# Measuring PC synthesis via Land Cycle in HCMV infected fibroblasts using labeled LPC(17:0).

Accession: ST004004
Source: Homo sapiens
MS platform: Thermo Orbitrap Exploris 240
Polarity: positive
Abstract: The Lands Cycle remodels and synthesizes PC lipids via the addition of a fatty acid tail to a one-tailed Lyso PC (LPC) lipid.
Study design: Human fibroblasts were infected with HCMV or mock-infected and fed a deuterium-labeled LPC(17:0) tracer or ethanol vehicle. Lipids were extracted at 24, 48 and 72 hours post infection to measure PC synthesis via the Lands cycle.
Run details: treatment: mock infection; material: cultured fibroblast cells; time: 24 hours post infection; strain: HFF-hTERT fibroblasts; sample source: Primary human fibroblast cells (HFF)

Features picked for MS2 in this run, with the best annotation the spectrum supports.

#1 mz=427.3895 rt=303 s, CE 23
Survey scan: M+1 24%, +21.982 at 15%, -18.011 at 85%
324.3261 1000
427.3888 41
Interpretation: The ion is C25H51N2O3+.
Chance of each structure for C25H50N2O3 [M+H]+: carboxymethyl-dimethyl-[3-(octadecanoylamino)propyl]azanium, CCCCCCCCCCCCCCCCCC(=O)NCCC[N+](C)(C)CC(=O)[O-] 13%; not listed 87%
Peak assignments: m/z 324.3261 C21H42NO+; m/z 427.3888 C25H51N2O3+ precursor

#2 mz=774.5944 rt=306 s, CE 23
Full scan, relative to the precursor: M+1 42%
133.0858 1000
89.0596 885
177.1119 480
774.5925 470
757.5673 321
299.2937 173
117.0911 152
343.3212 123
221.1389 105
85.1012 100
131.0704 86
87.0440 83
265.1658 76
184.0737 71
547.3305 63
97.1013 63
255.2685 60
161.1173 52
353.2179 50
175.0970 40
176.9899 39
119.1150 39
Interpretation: C39H84NO13+; most likely C39H80O13 as [M+NH4]+. No structure assigned. Class: Organooxygen compounds.
Chance of each structure for C39H80O13 [M+NH4]+: CCCCCCCCCCCCCCCOCCOCCOCCOCCOCCOCCOCCOCCOCCOCCOCCOCCO 49%; not listed 51%
Peak assignments: m/z 85.1012 C6H13+; m/z 87.0440 C4H7O2+; m/z 89.0596 C4H9O2+; m/z 97.1013 C7H13+; m/z 117.0911 C6H13O2+; m/z 131.0704 C6H11O3+; m/z 133.0858 C6H13O3+; m/z 161.1173 C8H17O3+; m/z 177.1119 C8H17O4+; m/z 221.1389 C10H21O5+; m/z 255.2685 C17H35O+; m/z 299.2937 C19H39O2+; m/z 343.3212 C21H43O3+; m/z 757.5673 C39H81O13+ loss of NH3; m/z 774.5925 C39H84NO13+ precursor

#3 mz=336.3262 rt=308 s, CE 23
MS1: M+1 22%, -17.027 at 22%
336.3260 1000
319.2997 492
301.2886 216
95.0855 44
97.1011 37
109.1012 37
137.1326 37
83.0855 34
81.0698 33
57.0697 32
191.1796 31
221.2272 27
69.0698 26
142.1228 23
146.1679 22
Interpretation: The ion is C22H42NO+.
Peak assignments: m/z 57.0697 C4H9+; m/z 69.0698 C5H9+; m/z 81.0698 C6H9+; m/z 83.0855 C6H11+; m/z 95.0855 C7H11+; m/z 97.1011 C7H13+; m/z 109.1012 C8H13+; m/z 137.1326 C10H17+; m/z 142.1228 C8H16NO+; m/z 191.1796 C14H23+; m/z 221.2272 C16H29+; m/z 301.2886 C22H37+ loss of H2O + NH3; m/z 319.2997 C22H39O+ loss of NH3; m/z 336.3260 C22H42NO+ precursor

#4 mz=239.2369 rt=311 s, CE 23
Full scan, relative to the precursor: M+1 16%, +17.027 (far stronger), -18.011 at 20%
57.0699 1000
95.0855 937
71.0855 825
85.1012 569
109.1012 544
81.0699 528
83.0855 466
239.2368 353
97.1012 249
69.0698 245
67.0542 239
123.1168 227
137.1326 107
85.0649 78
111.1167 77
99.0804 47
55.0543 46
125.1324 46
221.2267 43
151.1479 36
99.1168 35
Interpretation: The ion is C16H31O+. Class: Fatty Acyls.
Peak assignments: m/z 55.0543 C4H7+; m/z 57.0699 C4H9+; m/z 67.0542 C5H7+; m/z 69.0698 C5H9+; m/z 71.0855 C5H11+; m/z 81.0699 C6H9+; m/z 83.0855 C6H11+; m/z 85.0649 C5H9O+; m/z 85.1012 C6H13+; m/z 95.0855 C7H11+; m/z 97.1012 C7H13+; m/z 99.0804 C6H11O+; m/z 109.1012 C8H13+; m/z 111.1167 C8H15+; m/z 123.1168 C9H15+; m/z 125.1324 C9H17+; m/z 137.1326 C10H17+; m/z 221.2267 C16H29+ loss of H2O; m/z 239.2368 C16H31O+ precursor

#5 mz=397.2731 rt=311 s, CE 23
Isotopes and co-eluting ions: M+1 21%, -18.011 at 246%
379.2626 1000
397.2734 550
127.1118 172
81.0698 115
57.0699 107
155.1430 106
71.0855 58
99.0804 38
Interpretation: Precursor ion composition C26H37O3+; no structure assigned.
Peak assignments: m/z 57.0699 C4H9+; m/z 71.0855 C5H11+; m/z 81.0698 C6H9+; m/z 127.1118 C8H15O+; m/z 155.1430 C10H19O+; m/z 379.2626 C26H35O2+ loss of H2O; m/z 397.2734 C26H37O3+ precursor

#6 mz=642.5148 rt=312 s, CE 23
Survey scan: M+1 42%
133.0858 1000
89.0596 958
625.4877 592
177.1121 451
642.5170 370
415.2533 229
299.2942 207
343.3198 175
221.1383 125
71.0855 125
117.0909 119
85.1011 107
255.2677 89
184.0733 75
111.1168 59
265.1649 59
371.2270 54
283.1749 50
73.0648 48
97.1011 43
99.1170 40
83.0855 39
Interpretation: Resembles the [M+NH4]+ spectrum of Polidocanol (CCCCCCCCCCCCOCCOCCOCCOCCOCCOCCOCCOCCOCCO, m/z 600.4681); the precursor differs by +C3H6. Formula C33H68O10, [M+NH4]+. Reads as C3H6 more (longer chain). The scaffold is a hypothesis.
Peak assignments: m/z 71.0855 C5H11+; m/z 73.0648 C4H9O+; m/z 83.0855 C6H11+; m/z 85.1011 C6H13+; m/z 89.0596 C4H9O2+; m/z 97.1011 C7H13+; m/z 99.1170 C7H15+; m/z 111.1168 C8H15+; m/z 117.0909 C6H13O2+; m/z 133.0858 C6H13O3+; m/z 177.1121 C8H17O4+; m/z 221.1383 C10H21O5+; m/z 255.2677 C17H35O+; m/z 265.1649 C12H25O6+; m/z 283.1749 C12H27O7+; m/z 299.2942 C19H39O2+; m/z 343.3198 C21H43O3+; m/z 371.2270 C16H35O9+; m/z 415.2533 C18H39O10+; m/z 625.4877 C33H69O10+ loss of NH3; m/z 642.5170 C33H72NO10+ precursor

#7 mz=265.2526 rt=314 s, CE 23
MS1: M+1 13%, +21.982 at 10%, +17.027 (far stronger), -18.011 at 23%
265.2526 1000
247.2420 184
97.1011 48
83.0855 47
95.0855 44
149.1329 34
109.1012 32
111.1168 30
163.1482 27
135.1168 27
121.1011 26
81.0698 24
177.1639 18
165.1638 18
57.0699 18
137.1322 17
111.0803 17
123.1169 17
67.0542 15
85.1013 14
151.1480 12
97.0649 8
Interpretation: The ion is C18H33O+. Class: Fatty Acyls.
Peak assignments: m/z 57.0699 C4H9+; m/z 67.0542 C5H7+; m/z 81.0698 C6H9+; m/z 83.0855 C6H11+; m/z 85.1013 C6H13+; m/z 95.0855 C7H11+; m/z 97.0649 C6H9O+; m/z 97.1011 C7H13+; m/z 109.1012 C8H13+; m/z 111.0803 C7H11O+; m/z 111.1168 C8H15+; m/z 121.1011 C9H13+; m/z 123.1169 C9H15+; m/z 135.1168 C10H15+; m/z 137.1322 C10H17+; m/z 149.1329 C11H17+; m/z 151.1480 C11H19+; m/z 163.1482 C12H19+; m/z 165.1638 C12H21+; m/z 177.1639 C13H21+ loss of C5H12O; m/z 247.2420 C18H31+ loss of H2O; m/z 265.2526 C18H33O+ precursor

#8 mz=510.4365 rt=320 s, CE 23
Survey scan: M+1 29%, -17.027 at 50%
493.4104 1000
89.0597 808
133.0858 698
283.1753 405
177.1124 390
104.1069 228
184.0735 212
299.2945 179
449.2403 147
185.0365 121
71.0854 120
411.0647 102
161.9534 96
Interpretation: The ion is C27H60NO7+. Class: Organooxygen compounds.
Peak assignments: m/z 71.0854 C5H11+; m/z 283.1753 C12H27O7+; m/z 493.4104 C27H57O7+ loss of NH3

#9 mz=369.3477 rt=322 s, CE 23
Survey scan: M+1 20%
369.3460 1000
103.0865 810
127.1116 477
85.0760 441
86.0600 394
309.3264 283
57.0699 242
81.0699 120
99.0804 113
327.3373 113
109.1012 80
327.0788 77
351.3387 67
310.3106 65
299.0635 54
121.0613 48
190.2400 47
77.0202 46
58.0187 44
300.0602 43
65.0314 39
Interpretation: C22H45N2O2+; most likely C22H44N2O2 as [M+H]+. No structure assigned.
Chance of each structure for C22H44N2O2 [M+H]+: CCCCCCCCCCCCCCCCCC(=O)NCCNC(C)=O (in silico) 19%; not listed 81%
Peak assignments: m/z 57.0699 C4H9+; m/z 81.0699 C6H9+; m/z 85.0760 C4H9N2+; m/z 86.0600 C4H8NO+; m/z 99.0804 C6H11O+; m/z 103.0865 C4H11N2O+; m/z 109.1012 C8H13+; m/z 127.1116 C8H15O+; m/z 309.3264 C20H41N2+ loss of C2H4O2; m/z 310.3106 C20H40NO+ loss of C2H5NO; m/z 327.3373 C20H43N2O+ loss of C2H2O; m/z 369.3460 C22H45N2O2+ precursor

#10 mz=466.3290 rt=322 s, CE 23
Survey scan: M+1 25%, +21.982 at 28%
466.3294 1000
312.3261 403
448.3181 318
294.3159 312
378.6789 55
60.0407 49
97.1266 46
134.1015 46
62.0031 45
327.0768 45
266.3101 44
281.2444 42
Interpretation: C23H49NO6P+; most likely C23H48NO6P as [M+H]+. No structure assigned. Class: Glycerophospholipids.
Peak assignments: m/z 62.0031 C4N+; m/z 294.3159 C20H40N+; m/z 312.3261 C20H42NO+; m/z 448.3181 C23H47NO5P+ loss of H2O; m/z 466.3294 C23H49NO6P+ precursor

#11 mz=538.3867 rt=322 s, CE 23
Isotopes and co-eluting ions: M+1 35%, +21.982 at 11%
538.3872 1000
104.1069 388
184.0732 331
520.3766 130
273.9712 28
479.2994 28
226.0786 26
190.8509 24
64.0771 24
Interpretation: Fragments are those of a lysophosphatidylcholine. Mass fits LPC 19:0, C27H56NO7P, as [M+H]+.
Peak assignments: m/z 104.1069 C5H14NO+; m/z 184.0732 C5H15NO4P+; m/z 520.3766 C27H55NO6P+ loss of H2O; m/z 538.3872 C27H57NO7P+ precursor

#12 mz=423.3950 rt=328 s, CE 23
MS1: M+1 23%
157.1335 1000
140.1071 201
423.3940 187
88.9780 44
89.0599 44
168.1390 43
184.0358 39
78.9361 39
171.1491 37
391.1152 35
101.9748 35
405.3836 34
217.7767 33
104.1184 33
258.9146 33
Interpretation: The ion is C26H51N2O2+.
Peak assignments: m/z 140.1071 C8H14NO+; m/z 157.1335 C8H17N2O+; m/z 168.1390 C10H18NO+; m/z 423.3940 C26H51N2O2+ precursor

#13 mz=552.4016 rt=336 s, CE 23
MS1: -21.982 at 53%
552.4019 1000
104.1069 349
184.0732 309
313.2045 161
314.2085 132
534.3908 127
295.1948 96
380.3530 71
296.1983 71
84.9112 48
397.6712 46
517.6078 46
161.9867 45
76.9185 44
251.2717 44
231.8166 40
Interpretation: lysophosphatidylcholine; LPC 20:0; C28H58NO7P; [M+H]+.
Peak assignments: m/z 104.1069 C5H14NO+; m/z 184.0732 C5H15NO4P+; m/z 296.1983 C13H31NO4P+; m/z 314.2085 C13H33NO5P+; m/z 380.3530 C24H46NO2+; m/z 534.3908 C28H57NO6P+ loss of H2O; m/z 552.4019 C28H59NO7P+ precursor

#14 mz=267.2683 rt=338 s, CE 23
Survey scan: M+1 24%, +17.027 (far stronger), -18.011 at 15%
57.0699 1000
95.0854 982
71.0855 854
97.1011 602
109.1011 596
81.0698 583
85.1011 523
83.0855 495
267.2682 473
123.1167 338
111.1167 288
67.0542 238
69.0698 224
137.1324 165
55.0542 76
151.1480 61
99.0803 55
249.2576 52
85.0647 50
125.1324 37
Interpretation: The ion is C18H35O+. Class: Fatty Acyls.
Peak assignments: m/z 55.0542 C4H7+; m/z 57.0699 C4H9+; m/z 67.0542 C5H7+; m/z 69.0698 C5H9+; m/z 71.0855 C5H11+; m/z 81.0698 C6H9+; m/z 83.0855 C6H11+; m/z 85.0647 C5H9O+; m/z 85.1011 C6H13+; m/z 95.0854 C7H11+; m/z 97.1011 C7H13+; m/z 99.0803 C6H11O+; m/z 109.1011 C8H13+; m/z 111.1167 C8H15+; m/z 123.1167 C9H15+; m/z 137.1324 C10H17+; m/z 151.1480 C11H19+; m/z 249.2576 C18H33+ loss of H2O; m/z 267.2682 C18H35O+ precursor

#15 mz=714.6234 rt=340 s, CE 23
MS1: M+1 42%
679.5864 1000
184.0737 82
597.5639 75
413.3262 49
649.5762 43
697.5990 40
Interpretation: C42H84NO7+; most likely C42H80O7 as [M+NH4]+. No structure assigned.
Peak assignments: m/z 413.3262 C24H45O5+; m/z 649.5762 C41H77O5+ loss of CH7NO2; m/z 679.5864 C42H79O6+ loss of H2O + NH3

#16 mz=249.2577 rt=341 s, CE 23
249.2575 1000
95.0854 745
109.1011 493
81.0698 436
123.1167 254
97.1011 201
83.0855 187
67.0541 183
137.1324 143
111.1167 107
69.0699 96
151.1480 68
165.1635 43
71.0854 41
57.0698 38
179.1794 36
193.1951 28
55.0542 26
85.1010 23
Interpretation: The ion is C18H33+.
Peak assignments: m/z 57.0698 C4H9+; m/z 67.0541 C5H7+; m/z 69.0699 C5H9+; m/z 71.0854 C5H11+; m/z 81.0698 C6H9+; m/z 83.0855 C6H11+; m/z 95.0854 C7H11+; m/z 97.1011 C7H13+; m/z 109.1011 C8H13+; m/z 111.1167 C8H15+; m/z 123.1167 C9H15+; m/z 137.1324 C10H17+; m/z 151.1480 C11H19+ loss of C7H14; m/z 165.1635 C12H21+ loss of C6H12; m/z 179.1794 C13H23+ loss of C5H10; m/z 249.2575 C18H33+ precursor

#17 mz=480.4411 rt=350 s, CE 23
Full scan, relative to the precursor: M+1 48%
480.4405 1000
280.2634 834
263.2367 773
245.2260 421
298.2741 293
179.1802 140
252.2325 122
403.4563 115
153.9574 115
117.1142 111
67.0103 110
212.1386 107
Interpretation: The ion is C30H58NO3+.
Peak assignments: m/z 179.1802 C13H23+; m/z 245.2260 C18H29+; m/z 252.2325 C16H30NO+; m/z 263.2367 C18H31O+; m/z 280.2634 C18H34NO+; m/z 298.2741 C18H36NO2+; m/z 480.4405 C30H58NO3+ precursor

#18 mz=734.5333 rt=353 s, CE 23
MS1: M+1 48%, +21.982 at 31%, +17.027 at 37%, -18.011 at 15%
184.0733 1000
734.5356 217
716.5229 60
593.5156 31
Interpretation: The ion is C39H77NO9P+. Class: Glycerophospholipids.
Peak assignments: m/z 184.0733 C5H15NO4P+; m/z 716.5229 C39H75NO8P+ loss of H2O; m/z 734.5356 C39H77NO9P+ precursor

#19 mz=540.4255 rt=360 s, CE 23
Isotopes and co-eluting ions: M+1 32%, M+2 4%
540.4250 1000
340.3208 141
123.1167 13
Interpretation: C31H58NO6+; most likely C31H57NO6 as [M+H]+. No structure assigned. Class: Fatty Acyls.
Chance of each structure for C31H57NO6 [M+H]+: CCCCCCCCCCCCCCCC(=O)OCCN1C(C)(C)CC(OC(=O)CCC(=O)O)CC1(C)C (in silico) 22%; not listed 78%
Peak assignments: m/z 123.1167 C9H15+; m/z 340.3208 C21H42NO2+; m/z 540.4250 C31H58NO6+ precursor

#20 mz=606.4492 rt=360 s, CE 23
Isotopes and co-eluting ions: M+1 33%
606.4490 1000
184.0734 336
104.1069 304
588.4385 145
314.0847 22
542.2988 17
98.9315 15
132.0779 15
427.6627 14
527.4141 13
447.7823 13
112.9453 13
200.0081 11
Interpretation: Fragments are those of a lysophosphatidylcholine. Mass fits LPC 24:1, C32H64NO7P, as [M+H]+.
Peak assignments: m/z 104.1069 C5H14NO+; m/z 184.0734 C5H15NO4P+; m/z 588.4385 C32H63NO6P+ loss of H2O; m/z 606.4490 C32H65NO7P+ precursor

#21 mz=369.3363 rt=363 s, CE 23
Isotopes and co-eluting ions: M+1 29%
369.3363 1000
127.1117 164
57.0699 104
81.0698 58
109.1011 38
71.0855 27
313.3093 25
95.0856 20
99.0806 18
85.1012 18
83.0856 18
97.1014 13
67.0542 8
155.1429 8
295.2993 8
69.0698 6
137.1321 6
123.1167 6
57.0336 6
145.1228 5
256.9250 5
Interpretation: The ion is C23H45O3+.
Peak assignments: m/z 57.0699 C4H9+; m/z 67.0542 C5H7+; m/z 71.0855 C5H11+; m/z 81.0698 C6H9+; m/z 83.0856 C6H11+; m/z 85.1012 C6H13+; m/z 95.0856 C7H11+; m/z 97.1014 C7H13+; m/z 99.0806 C6H11O+; m/z 109.1011 C8H13+; m/z 127.1117 C8H15O+; m/z 155.1429 C10H19O+; m/z 295.2993 C20H39O+ loss of C3H6O2; m/z 313.3093 C20H41O2+ loss of C3H4O; m/z 369.3363 C23H45O3+ precursor

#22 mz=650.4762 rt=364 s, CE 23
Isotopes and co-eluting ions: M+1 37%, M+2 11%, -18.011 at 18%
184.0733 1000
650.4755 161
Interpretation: Lipid: PC 26:0 (C34H68NO8P, [M+H]+).
Peak assignments: m/z 184.0733 C5H15NO4P+; m/z 650.4755 C34H69NO8P+ precursor

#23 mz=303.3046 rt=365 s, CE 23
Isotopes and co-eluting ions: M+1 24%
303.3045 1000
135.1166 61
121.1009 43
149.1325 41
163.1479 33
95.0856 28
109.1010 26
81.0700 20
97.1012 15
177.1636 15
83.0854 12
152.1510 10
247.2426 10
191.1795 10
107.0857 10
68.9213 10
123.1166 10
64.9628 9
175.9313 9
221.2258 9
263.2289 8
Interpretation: The ion is C22H39+. May be an in-source fragment.
Peak assignments: m/z 81.0700 C6H9+; m/z 83.0854 C6H11+; m/z 95.0856 C7H11+; m/z 97.1012 C7H13+; m/z 107.0857 C8H11+; m/z 109.1010 C8H13+; m/z 121.1009 C9H13+; m/z 123.1166 C9H15+; m/z 135.1166 C10H15+; m/z 149.1325 C11H17+; m/z 163.1479 C12H19+; m/z 177.1636 C13H21+; m/z 191.1795 C14H23+; m/z 221.2258 C16H29+ loss of C6H10; m/z 247.2426 C18H31+ loss of C4H8; m/z 303.3045 C22H39+ precursor

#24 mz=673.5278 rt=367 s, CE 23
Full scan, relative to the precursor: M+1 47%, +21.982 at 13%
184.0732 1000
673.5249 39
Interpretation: Fragments are those of a sphingomyelin. Mass fits SM 32:2;O2, C37H73N2O6P, as [M+H]+.
Peak assignments: m/z 184.0732 C5H15NO4P+; m/z 673.5249 C37H74N2O6P+ precursor

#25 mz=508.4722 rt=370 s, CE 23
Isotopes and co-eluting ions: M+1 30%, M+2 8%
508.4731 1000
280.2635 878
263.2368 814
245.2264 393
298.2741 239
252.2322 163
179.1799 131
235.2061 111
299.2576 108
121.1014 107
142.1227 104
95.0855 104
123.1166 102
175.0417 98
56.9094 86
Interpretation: Best ion formula, uncertain: C32H62NO3+.
Peak assignments: m/z 95.0855 C7H11+; m/z 121.1014 C9H13+; m/z 123.1166 C9H15+; m/z 142.1227 C8H16NO+; m/z 179.1799 C13H23+; m/z 235.2061 C16H27O+; m/z 245.2264 C18H29+; m/z 252.2322 C16H30NO+; m/z 263.2368 C18H31O+; m/z 280.2635 C18H34NO+; m/z 298.2741 C18H36NO2+; m/z 299.2576 C18H35O3+; m/z 508.4731 C32H62NO3+ precursor
